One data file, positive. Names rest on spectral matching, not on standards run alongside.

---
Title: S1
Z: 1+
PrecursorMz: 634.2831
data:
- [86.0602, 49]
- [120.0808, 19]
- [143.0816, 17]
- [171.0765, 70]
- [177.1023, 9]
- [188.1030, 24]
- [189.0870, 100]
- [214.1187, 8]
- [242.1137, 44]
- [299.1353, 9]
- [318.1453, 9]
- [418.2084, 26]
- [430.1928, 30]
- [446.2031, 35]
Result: C28H40N7O10+; most likely C28H39N7O10 as [M+H]+. No structure assigned. It comes off at 107 s.
Fragment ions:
- 86.0602: C4H8NO+
- 120.0808: C8H10N+
- 143.0816: C6H11N2O2+
- 171.0765: C7H11N2O3+
- 177.1023: C10H13N2O+
- 188.1030: C7H14N3O3+
- 189.0870: C7H13N2O4+
- 214.1187: C9H16N3O3+
- 242.1137: C10H16N3O4+
- 299.1353: C12H19N4O5+
- 430.1928: C17H28N5O8+

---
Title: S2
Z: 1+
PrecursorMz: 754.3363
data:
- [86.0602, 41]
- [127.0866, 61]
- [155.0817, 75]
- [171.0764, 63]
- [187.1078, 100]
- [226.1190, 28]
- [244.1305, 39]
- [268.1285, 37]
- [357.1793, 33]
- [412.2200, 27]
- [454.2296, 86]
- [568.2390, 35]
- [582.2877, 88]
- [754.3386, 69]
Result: Formula only (level 4): C40H44FN7O7, [M+H]+. It comes off at 51 s.
Fragment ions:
- 86.0602: C4H8NO+
- 171.0764: C7H11N2O3+
- 187.1078: C8H15N2O3+
- 268.1285: C12H18N3O4+
- 568.2390: C37H31FN3O2+
- 754.3386: precursor

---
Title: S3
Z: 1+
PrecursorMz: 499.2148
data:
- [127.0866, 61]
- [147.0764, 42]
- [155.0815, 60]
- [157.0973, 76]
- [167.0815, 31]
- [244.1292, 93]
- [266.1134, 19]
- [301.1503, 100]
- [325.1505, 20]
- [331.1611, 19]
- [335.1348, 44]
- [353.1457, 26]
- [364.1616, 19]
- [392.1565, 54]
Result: C20H31N6O9+; most likely C20H30N6O9 as [M+H]+. No structure assigned. It comes off at 44 s.
Possible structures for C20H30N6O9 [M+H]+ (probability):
- CC(NC(=O)CNC(=O)C(CO)NC(=O)C1CCCN1C(=O)CNC(=O)C1CCC(=O)N1)C(=O)O (in silico), p=15%
- something else, p=85%
Fragment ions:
- 147.0764: C5H11N2O3+
- 157.0973: C7H13N2O2+
- 167.0815: C8H11N2O2+
- 244.1292: C10H18N3O4+
- 266.1134: C12H16N3O4+
- 331.1611: C13H23N4O6+
- 353.1457: C15H21N4O6+
- 392.1565: C17H22N5O6+

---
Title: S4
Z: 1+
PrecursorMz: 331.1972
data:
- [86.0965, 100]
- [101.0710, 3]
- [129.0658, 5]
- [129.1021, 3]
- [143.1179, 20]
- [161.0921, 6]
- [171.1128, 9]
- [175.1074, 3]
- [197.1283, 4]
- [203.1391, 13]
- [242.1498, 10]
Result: C14H27N4O5+; most likely C14H26N4O5 as [M+H]+. No structure assigned. Likely class: Polypeptides. It comes off at 52 s.
Possible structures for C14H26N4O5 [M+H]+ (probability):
- CC(C)CC(NC(=O)CNC(=O)C(C)N)C(=O)NC(C)C(=O)O (in silico), p=14%
- something else, p=86%
Fragment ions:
- 86.0965: C5H12N+
- 129.0658: C5H9N2O2+
- 143.1179: C7H15N2O+
- 161.0921: C6H13N2O3+
- 171.1128: C8H15N2O2+
- 203.1391: C9H19N2O3+
- 242.1498: C11H20N3O3+ (C3H7NO2 lost)

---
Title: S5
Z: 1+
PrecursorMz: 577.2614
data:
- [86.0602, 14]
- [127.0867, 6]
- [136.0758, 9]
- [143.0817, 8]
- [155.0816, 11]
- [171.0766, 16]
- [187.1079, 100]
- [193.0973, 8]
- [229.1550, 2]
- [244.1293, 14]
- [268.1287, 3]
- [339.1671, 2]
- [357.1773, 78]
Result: C26H37N6O9+; most likely C26H36N6O9 as [M+H]+. No structure assigned. It comes off at 91 s.
Possible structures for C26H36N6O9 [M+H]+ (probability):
- CC(NC(=O)C1CCCN1C(=O)CNC(=O)C1CC(O)CN1C(=O)C(Cc1ccc(O)cc1)NC(=O)CN)C(=O)O (in silico), p=16%
- something else, p=84%
Fragment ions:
- 86.0602: C4H8NO+
- 136.0758: C8H10NO+
- 143.0817: C6H11N2O2+
- 171.0766: C7H11N2O3+
- 187.1079: C8H15N2O3+
- 193.0973: C10H13N2O2+
- 244.1293: C10H18N3O4+
- 357.1773: C15H25N4O6+

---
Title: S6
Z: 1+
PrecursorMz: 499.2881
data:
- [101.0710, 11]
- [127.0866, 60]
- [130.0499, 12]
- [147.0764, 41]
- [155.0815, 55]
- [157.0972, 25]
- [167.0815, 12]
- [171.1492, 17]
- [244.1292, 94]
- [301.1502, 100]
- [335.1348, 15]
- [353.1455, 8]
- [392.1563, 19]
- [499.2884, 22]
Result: C22H39N6O7+; most likely C22H38N6O7 as [M+H]+. No structure assigned. It comes off at 46 s.
Possible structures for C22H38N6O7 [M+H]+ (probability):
- CC(C)C(N)C(=O)NC(C(=O)NCC(=O)N1CCCC1C(=O)NC(CCC(N)=O)C(=O)O)C(C)C (in silico), p=17%
- something else, p=83%
Fragment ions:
- 101.0710: C4H9N2O+
- 130.0499: C5H8NO3+
- 147.0764: C5H11N2O3+
- 157.0972: C7H13N2O2+
- 167.0815: C8H11N2O2+
- 171.1492: C9H19N2O+
- 244.1292: C10H18N3O4+
- 301.1502: C12H21N4O5+
- 353.1455: C15H21N4O6+
- 499.2884: precursor

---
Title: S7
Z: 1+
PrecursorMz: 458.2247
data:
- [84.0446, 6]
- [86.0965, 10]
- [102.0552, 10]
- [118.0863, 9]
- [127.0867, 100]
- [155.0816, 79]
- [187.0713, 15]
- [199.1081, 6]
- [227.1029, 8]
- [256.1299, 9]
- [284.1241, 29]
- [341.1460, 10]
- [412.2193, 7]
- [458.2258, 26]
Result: C19H32N5O8+; most likely C19H31N5O8 as [M+H]+. No structure assigned. It comes off at 64 s.
Possible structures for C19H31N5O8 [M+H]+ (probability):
- CC(C)C(NC(=O)CNC(=O)C(CCC(=O)O)NC(=O)C1CCCN1C(=O)CN)C(=O)O (in silico), p=19%
- something else, p=81%
Fragment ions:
- 84.0446: C4H6NO+
- 86.0965: C5H12N+
- 102.0552: C4H8NO2+
- 118.0863: C5H12NO2+
- 187.0713: C7H11N2O4+
- 199.1081: C9H15N2O3+
- 227.1029: C10H15N2O4+
- 256.1299: C11H18N3O4+
- 284.1241: C12H18N3O5+
- 341.1460: C14H21N4O6+
- 412.2193: C18H30N5O6+ (CH2O2 lost)
- 458.2258: precursor

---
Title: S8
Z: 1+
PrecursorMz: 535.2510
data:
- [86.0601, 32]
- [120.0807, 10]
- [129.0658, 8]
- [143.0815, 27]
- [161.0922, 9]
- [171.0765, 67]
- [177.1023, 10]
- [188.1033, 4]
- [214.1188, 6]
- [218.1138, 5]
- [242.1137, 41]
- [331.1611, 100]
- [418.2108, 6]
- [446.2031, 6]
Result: C24H35N6O8+; most likely C24H34N6O8 as [M+H]+. No structure assigned. Likely class: Carboxylic acids and derivatives. It comes off at 105 s.
Possible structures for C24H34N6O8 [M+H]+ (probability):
- CC(NC(=O)C(C)NC(=O)CNC(=O)C1CC(O)CN1C(=O)C(Cc1ccccc1)NC(=O)CN)C(=O)O (in silico), p=19%
- something else, p=81%
Fragment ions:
- 86.0601: C4H8NO+
- 120.0807: C8H10N+
- 129.0658: C5H9N2O2+
- 143.0815: C6H11N2O2+
- 161.0922: C6H13N2O3+
- 171.0765: C7H11N2O3+
- 177.1023: C10H13N2O+
- 214.1188: C9H16N3O3+
- 218.1138: C8H16N3O4+
- 242.1137: C10H16N3O4+
- 331.1611: C13H23N4O6+
- 446.2031: C21H28N5O6+ (C3H7NO2 lost)

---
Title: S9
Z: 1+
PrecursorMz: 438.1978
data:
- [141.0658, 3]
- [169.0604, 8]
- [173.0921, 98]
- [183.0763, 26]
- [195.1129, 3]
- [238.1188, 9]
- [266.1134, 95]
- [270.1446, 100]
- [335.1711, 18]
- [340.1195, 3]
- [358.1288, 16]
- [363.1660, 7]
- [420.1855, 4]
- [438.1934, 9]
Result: C19H28N5O7+; most likely C19H27N5O7 as [M+H]+. No structure assigned. It comes off at 49 s.
Possible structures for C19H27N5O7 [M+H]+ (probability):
- O=C(O)CNC(=O)C1CCCN1C(=O)C1CCCN1C(=O)CNC(=O)C1CCC(=O)N1 (in silico), p=19%
- something else, p=81%
Fragment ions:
- 169.0604: C7H9N2O3+
- 173.0921: C7H13N2O3+
- 183.0763: C8H11N2O3+
- 238.1188: C11H16N3O3+
- 266.1134: C12H16N3O4+
- 270.1446: C12H20N3O4+
- 335.1711: C16H23N4O4+
- 363.1660: C17H23N4O5+ (C2H5NO2 lost)
- 438.1934: precursor

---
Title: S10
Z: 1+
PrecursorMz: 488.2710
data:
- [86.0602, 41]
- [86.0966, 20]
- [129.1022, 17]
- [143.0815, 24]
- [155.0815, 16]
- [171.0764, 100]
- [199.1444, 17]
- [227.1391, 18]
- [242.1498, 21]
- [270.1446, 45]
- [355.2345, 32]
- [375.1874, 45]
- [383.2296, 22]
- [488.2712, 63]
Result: C21H38N5O8+; most likely C21H37N5O8 as [M+H]+. No structure assigned. It comes off at 102 s.
Fragment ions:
- 86.0602: C4H8NO+
- 86.0966: C5H12N+
- 129.1022: C6H13N2O+
- 143.0815: C6H11N2O2+
- 171.0764: C7H11N2O3+
- 199.1444: C10H19N2O2+
- 227.1391: C11H19N2O3+
- 242.1498: C11H20N3O3+
- 270.1446: C12H20N3O4+
- 355.2345: C17H31N4O4+
- 375.1874: C15H27N4O7+
- 383.2296: C18H31N4O5+
- 488.2712: precursor

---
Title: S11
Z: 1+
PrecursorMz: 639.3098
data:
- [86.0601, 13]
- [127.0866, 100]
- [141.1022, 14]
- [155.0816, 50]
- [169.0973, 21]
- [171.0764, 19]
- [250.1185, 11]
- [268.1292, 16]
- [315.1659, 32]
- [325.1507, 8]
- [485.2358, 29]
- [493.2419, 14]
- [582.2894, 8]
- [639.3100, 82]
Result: C27H43N8O10+; most likely C27H42N8O10 as [M+H]+. No structure assigned. Likely class: Polypeptides. It comes off at 44 s.
Possible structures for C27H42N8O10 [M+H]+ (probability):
- CC(NC(=O)CNC(=O)C(C)NC(=O)C1CCCN1C(=O)CNC(=O)C1CC(O)CN1C(=O)C1CCCN1C(=O)CN)C(=O)O (in silico), p=15%
- something else, p=85%
Fragment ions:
- 86.0601: C4H8NO+
- 141.1022: C7H13N2O+
- 169.0973: C8H13N2O2+
- 171.0764: C7H11N2O3+
- 250.1185: C12H16N3O3+
- 268.1292: C12H18N3O4+
- 325.1507: C14H21N4O5+
- 485.2358: C20H33N6O8+
- 582.2894: C25H40N7O9+ (C2H3NO lost)
- 639.3100: precursor

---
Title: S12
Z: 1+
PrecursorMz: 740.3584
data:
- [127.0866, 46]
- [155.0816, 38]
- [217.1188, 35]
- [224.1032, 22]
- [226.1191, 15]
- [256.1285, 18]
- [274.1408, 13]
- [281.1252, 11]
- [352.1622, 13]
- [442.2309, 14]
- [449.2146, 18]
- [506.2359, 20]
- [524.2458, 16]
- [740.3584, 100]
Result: C40H47FN7O6+ fits the precursor and fragments; [M+H]+ of C40H46FN7O6. Structure not assigned. It comes off at 63 s.
Fragment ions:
- 256.1285: C11H18N3O4+
- 506.2359: C31H29FN5O+
- 740.3584: precursor

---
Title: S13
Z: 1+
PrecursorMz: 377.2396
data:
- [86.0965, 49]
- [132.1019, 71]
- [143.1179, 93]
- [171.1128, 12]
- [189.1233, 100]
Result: Composition C16H33N4O6+; not identified further. It comes off at 41 s.
Fragment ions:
- 86.0965: C5H12N+
- 132.1019: C6H14NO2+
- 143.1179: C7H15N2O+
- 171.1128: C8H15N2O2+
- 189.1233: C8H17N2O3+

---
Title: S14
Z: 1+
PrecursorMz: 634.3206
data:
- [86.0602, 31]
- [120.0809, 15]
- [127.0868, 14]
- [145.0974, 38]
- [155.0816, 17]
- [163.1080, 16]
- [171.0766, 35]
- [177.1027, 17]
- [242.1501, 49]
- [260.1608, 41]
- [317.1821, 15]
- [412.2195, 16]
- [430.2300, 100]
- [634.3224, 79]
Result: C29H44N7O9+; most likely C29H43N7O9 as [M+H]+. No structure assigned. It comes off at 85 s.
Fragment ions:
- 86.0602: C4H8NO+
- 120.0809: C8H10N+
- 145.0974: C6H13N2O2+
- 163.1080: C6H15N2O3+
- 171.0766: C7H11N2O3+
- 177.1027: C10H13N2O+
- 242.1501: C11H20N3O3+
- 260.1608: C11H22N3O4+
- 317.1821: C13H25N4O5+
- 412.2195: C18H30N5O6+
- 430.2300: C18H32N5O7+
- 634.3224: precursor

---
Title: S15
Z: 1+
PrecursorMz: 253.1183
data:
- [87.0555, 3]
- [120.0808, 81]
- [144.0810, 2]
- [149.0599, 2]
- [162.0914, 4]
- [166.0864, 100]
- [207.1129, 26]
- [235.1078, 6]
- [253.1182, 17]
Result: Tentative: Ser-phe (C12H16N2O4, [M+H]+), NC(CO)C(=O)NC(Cc1ccccc1)C(=O)O, or a close isomer. It comes off at 56 s.
Fragment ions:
- 87.0555: C3H7N2O+
- 120.0808: C8H10N+
- 144.0810: C10H10N+
- 149.0599: C9H9O2+
- 162.0914: C10H12NO+ (C2H5NO3 lost)
- 166.0864: C9H12NO2+ (C3H5NO2 lost)
- 207.1129: C11H15N2O2+ (CH2O2 lost)
- 235.1078: C12H15N2O3+ (H2O lost)
- 253.1182: precursor

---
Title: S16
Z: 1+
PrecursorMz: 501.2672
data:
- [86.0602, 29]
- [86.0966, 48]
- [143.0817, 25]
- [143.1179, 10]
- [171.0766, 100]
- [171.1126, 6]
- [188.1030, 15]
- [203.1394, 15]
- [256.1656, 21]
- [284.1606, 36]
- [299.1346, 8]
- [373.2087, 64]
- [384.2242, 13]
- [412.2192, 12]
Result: C21H37N6O8+; most likely C21H36N6O8 as [M+H]+. No structure assigned. It comes off at 70 s.
Possible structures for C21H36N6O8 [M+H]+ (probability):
- CCC(C)C(NC(=O)CNC(=O)C1CC(O)CN1C(=O)C(C)NC(=O)CN)C(=O)NC(C)C(=O)O (in silico), p=11%
- something else, p=89%
Fragment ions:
- 86.0602: C4H8NO+
- 86.0966: C5H12N+
- 143.0817: C6H11N2O2+
- 143.1179: C7H15N2O+
- 171.0766: C7H11N2O3+
- 171.1126: C8H15N2O2+
- 188.1030: C7H14N3O3+
- 203.1394: C9H19N2O3+
- 256.1656: C12H22N3O3+
- 284.1606: C13H22N3O4+
- 299.1346: C12H19N4O5+
- 373.2087: C16H29N4O6+
- 384.2242: C17H30N5O5+
- 412.2192: C18H30N5O6+ (C3H7NO2 lost)

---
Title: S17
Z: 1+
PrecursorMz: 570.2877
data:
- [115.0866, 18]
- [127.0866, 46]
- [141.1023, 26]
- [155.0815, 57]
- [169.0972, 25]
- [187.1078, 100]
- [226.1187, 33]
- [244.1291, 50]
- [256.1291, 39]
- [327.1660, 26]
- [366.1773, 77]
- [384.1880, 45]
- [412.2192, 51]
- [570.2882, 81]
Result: C24H40N7O9+; most likely C24H39N7O9 as [M+H]+. No structure assigned. It comes off at 43 s.
Fragment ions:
- 115.0866: C5H11N2O+
- 141.1023: C7H13N2O+
- 169.0972: C8H13N2O2+
- 187.1078: C8H15N2O3+
- 226.1187: C10H16N3O3+
- 244.1291: C10H18N3O4+
- 256.1291: C11H18N3O4+
- 366.1773: C16H24N5O5+
- 384.1880: C16H26N5O6+
- 412.2192: C18H30N5O6+
- 570.2882: precursor

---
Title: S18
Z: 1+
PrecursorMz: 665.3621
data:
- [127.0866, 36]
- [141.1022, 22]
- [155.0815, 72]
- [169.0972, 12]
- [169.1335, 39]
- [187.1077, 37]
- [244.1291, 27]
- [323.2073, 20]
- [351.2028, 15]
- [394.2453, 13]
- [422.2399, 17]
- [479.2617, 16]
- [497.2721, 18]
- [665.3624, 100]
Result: C30H49N8O9+; most likely C30H48N8O9 as [M+H]+. No structure assigned. It comes off at 106 s.
Possible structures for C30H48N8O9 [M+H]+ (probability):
- CC(N)C(=O)N1CCCC1C(=O)NCC(=O)N1CCCC1C(=O)NC(C(=O)NCC(=O)N1CCCC1C(=O)NC(C)C(=O)O)C(C)C (in silico), p=22%
- something else, p=78%
Fragment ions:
- 141.1022: C7H13N2O+
- 169.0972: C8H13N2O2+
- 169.1335: C9H17N2O+
- 187.1077: C8H15N2O3+
- 244.1291: C10H18N3O4+
- 351.2028: C17H27N4O4+
- 394.2453: C19H32N5O4+
- 479.2617: C22H35N6O6+
- 497.2721: C22H37N6O7+
- 665.3624: precursor

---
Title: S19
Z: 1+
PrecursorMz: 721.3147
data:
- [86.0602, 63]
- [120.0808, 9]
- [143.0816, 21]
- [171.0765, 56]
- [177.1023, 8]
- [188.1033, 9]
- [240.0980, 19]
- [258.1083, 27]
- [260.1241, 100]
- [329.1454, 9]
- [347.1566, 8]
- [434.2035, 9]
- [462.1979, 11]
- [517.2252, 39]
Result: C31H45N8O12+; most likely C31H44N8O12 as [M+H]+. No structure assigned. Likely class: Carboxylic acids and derivatives. It comes off at 100 s.
Fragment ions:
- 86.0602: C4H8NO+
- 120.0808: C8H10N+
- 143.0816: C6H11N2O2+
- 171.0765: C7H11N2O3+
- 177.1023: C10H13N2O+
- 188.1033: C7H14N3O3+
- 240.0980: C10H14N3O4+
- 258.1083: C10H16N3O5+
- 260.1241: C10H18N3O5+
- 517.2252: C20H33N6O10+

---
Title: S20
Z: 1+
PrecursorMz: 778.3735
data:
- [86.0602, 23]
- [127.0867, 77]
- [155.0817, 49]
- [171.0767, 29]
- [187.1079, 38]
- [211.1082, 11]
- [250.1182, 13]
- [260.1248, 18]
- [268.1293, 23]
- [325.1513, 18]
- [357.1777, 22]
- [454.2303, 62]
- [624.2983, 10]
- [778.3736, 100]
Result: C34H52N9O12+; most likely C34H51N9O12 as [M+H]+. No structure assigned. It comes off at 87 s.
Possible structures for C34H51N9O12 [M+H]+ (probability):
- CC(NC(=O)C1CCCN1C(=O)CNC(=O)C1CC(O)CN1C(=O)C1CCCN1C(=O)CNC(=O)C1CC(O)CN1C(=O)C1CCCN1C(=O)CN)C(=O)O (in silico), p=18%
- something else, p=82%
Fragment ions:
- 86.0602: C4H8NO+
- 171.0767: C7H11N2O3+
- 187.1079: C8H15N2O3+
- 211.1082: C10H15N2O3+
- 250.1182: C12H16N3O3+
- 268.1293: C12H18N3O4+
- 624.2983: C27H42N7O10+
- 778.3736: precursor

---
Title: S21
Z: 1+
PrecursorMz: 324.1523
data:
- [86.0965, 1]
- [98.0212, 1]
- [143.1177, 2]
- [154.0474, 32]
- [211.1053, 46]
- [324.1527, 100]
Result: C13H23N3NaO5+; most likely C13H23N3O5 as [M+Na]+. No structure assigned. Likely class: Carboxylic acids and derivatives. It comes off at 48 s.
Possible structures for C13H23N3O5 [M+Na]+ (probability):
- CC(C)CC(NC(=O)CN)C(=O)N1CC(O)CC1C(=O)O, p=14%
- CCC(C)C(NC(=O)CN)C(=O)N1CC(O)CC1C(=O)O (in silico), p=5%
- something else, p=81%
Fragment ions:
- 143.1177: C7H15N2O+
- 154.0474: C5H9NNaO3+
- 211.1053: C8H16N2NaO3+
- 324.1527: precursor

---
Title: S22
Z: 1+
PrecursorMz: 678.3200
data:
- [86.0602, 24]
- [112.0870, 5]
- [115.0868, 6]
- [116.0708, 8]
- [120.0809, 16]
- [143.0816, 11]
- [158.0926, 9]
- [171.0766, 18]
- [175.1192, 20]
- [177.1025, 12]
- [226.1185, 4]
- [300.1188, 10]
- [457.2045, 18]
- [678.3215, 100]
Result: C29H44N9O10+; most likely C29H43N9O10 as [M+H]+. No structure assigned. It comes off at 81 s.
Possible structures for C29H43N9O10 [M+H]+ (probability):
- NCC(=O)NC(Cc1ccccc1)C(=O)N1CC(O)CC1C(=O)NCC(=O)NC(CCC(=O)O)C(=O)NC(CCCN=C(N)N)C(=O)O, p=16%
- something else, p=84%
Fragment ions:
- 86.0602: C4H8NO+
- 112.0870: C5H10N3+
- 115.0868: C5H11N2O+
- 116.0708: C5H10NO2+
- 120.0809: C8H10N+
- 143.0816: C6H11N2O2+
- 158.0926: C6H12N3O2+
- 171.0766: C7H11N2O3+
- 175.1192: C6H15N4O2+
- 177.1025: C10H13N2O+
- 226.1185: C10H16N3O3+
- 300.1188: C12H18N3O6+
- 457.2045: C18H29N6O8+
- 678.3215: precursor

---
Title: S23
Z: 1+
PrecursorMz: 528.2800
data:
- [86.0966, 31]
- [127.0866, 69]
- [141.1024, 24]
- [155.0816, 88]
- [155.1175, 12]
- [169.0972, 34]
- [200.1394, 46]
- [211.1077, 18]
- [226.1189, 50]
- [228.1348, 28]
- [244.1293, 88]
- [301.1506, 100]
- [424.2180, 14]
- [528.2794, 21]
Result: C22H38N7O8+; most likely C22H37N7O8 as [M+H]+. No structure assigned. It comes off at 91 s.
Fragment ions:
- 86.0966: C5H12N+
- 141.1024: C7H13N2O+
- 155.1175: C8H15N2O+
- 169.0972: C8H13N2O2+
- 200.1394: C9H18N3O2+
- 211.1077: C10H15N2O3+
- 226.1189: C10H16N3O3+
- 228.1348: C10H18N3O3+
- 244.1293: C10H18N3O4+
- 301.1506: C12H21N4O5+
- 424.2180: C19H30N5O6+
- 528.2794: precursor

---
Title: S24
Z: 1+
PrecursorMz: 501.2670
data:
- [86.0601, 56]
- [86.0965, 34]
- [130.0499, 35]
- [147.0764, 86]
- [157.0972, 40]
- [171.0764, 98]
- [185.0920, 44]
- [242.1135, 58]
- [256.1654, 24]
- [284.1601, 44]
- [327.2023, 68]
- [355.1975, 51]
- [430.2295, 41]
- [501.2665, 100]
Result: C21H37N6O8+; most likely C21H36N6O8 as [M+H]+. No structure assigned. It comes off at 45 s.
Fragment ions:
- 86.0601: C4H8NO+
- 86.0965: C5H12N+
- 130.0499: C5H8NO3+
- 147.0764: C5H11N2O3+
- 157.0972: C7H13N2O2+
- 171.0764: C7H11N2O3+
- 185.0920: C8H13N2O3+
- 242.1135: C10H16N3O4+
- 256.1654: C12H22N3O3+
- 284.1601: C13H22N3O4+
- 355.1975: C16H27N4O5+
- 430.2295: C18H32N5O7+ (C3H5NO lost)
- 501.2665: precursor

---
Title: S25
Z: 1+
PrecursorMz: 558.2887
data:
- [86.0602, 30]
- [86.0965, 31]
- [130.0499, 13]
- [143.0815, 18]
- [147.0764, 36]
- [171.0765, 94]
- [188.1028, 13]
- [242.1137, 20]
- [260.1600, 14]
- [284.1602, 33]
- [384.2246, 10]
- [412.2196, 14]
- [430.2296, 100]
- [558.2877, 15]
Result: C23H40N7O9+; most likely C23H39N7O9 as [M+H]+. No structure assigned. It comes off at 58 s.
Fragment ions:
- 86.0602: C4H8NO+
- 86.0965: C5H12N+
- 130.0499: C5H8NO3+
- 143.0815: C6H11N2O2+
- 147.0764: C5H11N2O3+
- 171.0765: C7H11N2O3+
- 188.1028: C7H14N3O3+
- 242.1137: C10H16N3O4+
- 260.1600: C11H22N3O4+
- 284.1602: C13H22N3O4+
- 384.2246: C17H30N5O5+
- 412.2196: C18H30N5O6+
- 430.2296: C18H32N5O7+
- 558.2877: precursor

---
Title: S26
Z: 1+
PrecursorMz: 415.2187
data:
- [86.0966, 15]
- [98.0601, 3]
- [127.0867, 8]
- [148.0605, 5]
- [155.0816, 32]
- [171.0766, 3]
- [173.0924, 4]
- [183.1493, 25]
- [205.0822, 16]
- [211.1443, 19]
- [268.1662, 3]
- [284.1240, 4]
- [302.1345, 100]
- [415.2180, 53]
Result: C18H31N4O7+; most likely C18H30N4O7 as [M+H]+. No structure assigned. Likely class: Polypeptides. It comes off at 80 s.
Possible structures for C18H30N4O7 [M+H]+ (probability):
- CCC(C)C(N)C(=O)N1CCCC1C(=O)NCC(=O)NC(CCC(=O)O)C(=O)O (in silico), p=7%
- CC(C)CC(N)C(=O)N1CCCC1C(=O)NCC(=O)NC(CCC(=O)O)C(=O)O (in silico), p=6%
- something else, p=87%
Fragment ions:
- 86.0966: C5H12N+
- 148.0605: C5H10NO4+
- 183.1493: C10H19N2O+
- 205.0822: C7H13N2O5+
- 211.1443: C11H19N2O2+
- 302.1345: C12H20N3O6+
- 415.2180: precursor

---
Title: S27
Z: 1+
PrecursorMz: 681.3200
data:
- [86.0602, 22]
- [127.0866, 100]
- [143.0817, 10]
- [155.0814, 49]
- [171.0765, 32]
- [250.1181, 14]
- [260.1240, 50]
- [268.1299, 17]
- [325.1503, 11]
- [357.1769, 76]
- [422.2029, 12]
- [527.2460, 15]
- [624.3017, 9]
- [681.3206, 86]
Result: C29H45N8O11+; most likely C29H44N8O11 as [M+H]+. No structure assigned. It comes off at 57 s.
Possible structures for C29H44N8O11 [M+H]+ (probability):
- CC(NC(=O)CNC(=O)C1CC(O)CN1C(=O)C1CCCN1C(=O)CNC(=O)C1CC(O)CN1C(=O)C1CCCN1C(=O)CN)C(=O)O (in silico), p=16%
- something else, p=84%
Fragment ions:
- 86.0602: C4H8NO+
- 143.0817: C6H11N2O2+
- 171.0765: C7H11N2O3+
- 250.1181: C12H16N3O3+
- 260.1240: C10H18N3O5+
- 527.2460: C22H35N6O9+
- 681.3206: precursor

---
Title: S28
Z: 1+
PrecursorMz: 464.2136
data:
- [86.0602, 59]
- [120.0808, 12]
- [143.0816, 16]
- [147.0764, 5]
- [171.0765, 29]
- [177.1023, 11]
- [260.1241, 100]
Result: C21H30N5O7+; most likely C21H29N5O7 as [M+H]+. No structure assigned. It comes off at 108 s.
Possible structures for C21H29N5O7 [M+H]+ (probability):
- CC(NC(=O)CNC(=O)C1CC(O)CN1C(=O)C(Cc1ccccc1)NC(=O)CN)C(=O)O (in silico), p=22%
- something else, p=78%
Fragment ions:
- 86.0602: C4H8NO+
- 120.0808: C8H10N+
- 143.0816: C6H11N2O2+
- 147.0764: C5H11N2O3+
- 171.0765: C7H11N2O3+
- 177.1023: C10H13N2O+
- 260.1241: C10H18N3O5+

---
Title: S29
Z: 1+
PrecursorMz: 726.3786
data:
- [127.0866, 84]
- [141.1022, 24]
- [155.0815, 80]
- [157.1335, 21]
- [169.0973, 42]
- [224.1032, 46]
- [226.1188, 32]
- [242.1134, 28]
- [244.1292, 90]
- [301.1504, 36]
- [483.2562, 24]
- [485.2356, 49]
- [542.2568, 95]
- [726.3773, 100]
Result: C31H52N9O11+; most likely C31H51N9O11 as [M+H]+. No structure assigned. It comes off at 108 s.
Fragment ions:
- 141.1022: C7H13N2O+
- 157.1335: C8H17N2O+
- 169.0973: C8H13N2O2+
- 224.1032: C10H14N3O3+
- 226.1188: C10H16N3O3+
- 242.1134: C10H16N3O4+
- 244.1292: C10H18N3O4+
- 485.2356: C20H33N6O8+
- 542.2568: C22H36N7O9+
- 726.3773: precursor

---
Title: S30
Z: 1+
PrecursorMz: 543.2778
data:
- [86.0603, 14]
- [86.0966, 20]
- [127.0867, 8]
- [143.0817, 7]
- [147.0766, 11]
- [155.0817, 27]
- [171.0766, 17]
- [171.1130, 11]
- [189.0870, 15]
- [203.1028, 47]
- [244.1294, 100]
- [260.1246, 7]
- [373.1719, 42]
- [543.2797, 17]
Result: C23H39N6O9+; most likely C23H38N6O9 as [M+H]+. No structure assigned. It comes off at 88 s.
Fragment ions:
- 86.0603: C4H8NO+
- 86.0966: C5H12N+
- 143.0817: C6H11N2O2+
- 147.0766: C5H11N2O3+
- 171.0766: C7H11N2O3+
- 171.1130: C8H15N2O2+
- 189.0870: C7H13N2O4+
- 203.1028: C8H15N2O4+
- 244.1294: C10H18N3O4+
- 260.1246: C10H18N3O5+
- 373.1719: C15H25N4O7+
- 543.2797: precursor

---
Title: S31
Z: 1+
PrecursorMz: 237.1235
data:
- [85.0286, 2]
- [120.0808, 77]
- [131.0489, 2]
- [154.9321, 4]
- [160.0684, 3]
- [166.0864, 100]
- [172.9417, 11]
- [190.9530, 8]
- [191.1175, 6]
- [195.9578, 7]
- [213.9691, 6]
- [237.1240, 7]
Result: C12H17N2O3+; most likely C12H16N2O3 as [M+H]+. No structure assigned. Likely class: Carboxylic acids and derivatives. It comes off at 67 s.
Possible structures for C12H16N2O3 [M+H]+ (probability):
- Ala-phe, CC(N)C(=O)NC(Cc1ccccc1)C(=O)O, p=30%
- something else, p=70%
Fragment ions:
- 120.0808: C8H10N+
- 166.0864: C9H12NO2+ (C3H5NO lost)
- 191.1175: C11H15N2O+ (CH2O2 lost)
- 237.1240: precursor

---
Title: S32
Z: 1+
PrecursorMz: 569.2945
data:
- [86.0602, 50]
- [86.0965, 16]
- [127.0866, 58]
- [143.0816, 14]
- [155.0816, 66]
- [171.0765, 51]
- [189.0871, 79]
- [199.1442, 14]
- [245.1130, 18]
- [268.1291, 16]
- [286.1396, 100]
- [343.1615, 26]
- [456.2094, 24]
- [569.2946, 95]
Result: C25H41N6O9+; most likely C25H40N6O9 as [M+H]+. No structure assigned. It comes off at 88 s.
Fragment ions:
- 86.0602: C4H8NO+
- 86.0965: C5H12N+
- 143.0816: C6H11N2O2+
- 171.0765: C7H11N2O3+
- 189.0871: C7H13N2O4+
- 199.1442: C10H19N2O2+
- 245.1130: C10H17N2O5+
- 268.1291: C12H18N3O4+
- 286.1396: C12H20N3O5+
- 343.1615: C14H23N4O6+
- 456.2094: C19H30N5O8+
- 569.2946: precursor

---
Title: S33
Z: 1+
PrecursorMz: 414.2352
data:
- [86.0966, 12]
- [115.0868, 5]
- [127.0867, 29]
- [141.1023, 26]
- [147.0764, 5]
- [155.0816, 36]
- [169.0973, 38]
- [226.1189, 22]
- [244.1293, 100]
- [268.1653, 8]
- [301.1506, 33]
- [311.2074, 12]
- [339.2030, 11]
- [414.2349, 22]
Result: C18H32N5O6+; most likely C18H31N5O6 as [M+H]+. No structure assigned. It comes off at 71 s.
Fragment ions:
- 86.0966: C5H12N+
- 115.0868: C5H11N2O+
- 141.1023: C7H13N2O+
- 147.0764: C5H11N2O3+
- 169.0973: C8H13N2O2+
- 226.1189: C10H16N3O3+
- 244.1293: C10H18N3O4+
- 268.1653: C13H22N3O3+
- 301.1506: C12H21N4O5+
- 311.2074: C15H27N4O3+
- 339.2030: C16H27N4O4+ (C2H5NO2 lost)
- 414.2349: precursor

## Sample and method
Sample origin: Pseudomonas sp. 1606
Mass spectrometer: Q Exactive
Preparation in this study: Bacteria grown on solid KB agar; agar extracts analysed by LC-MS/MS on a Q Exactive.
Time: 24 h
Title: Pseud Bac interaction
Keywords: Bacterial interactions
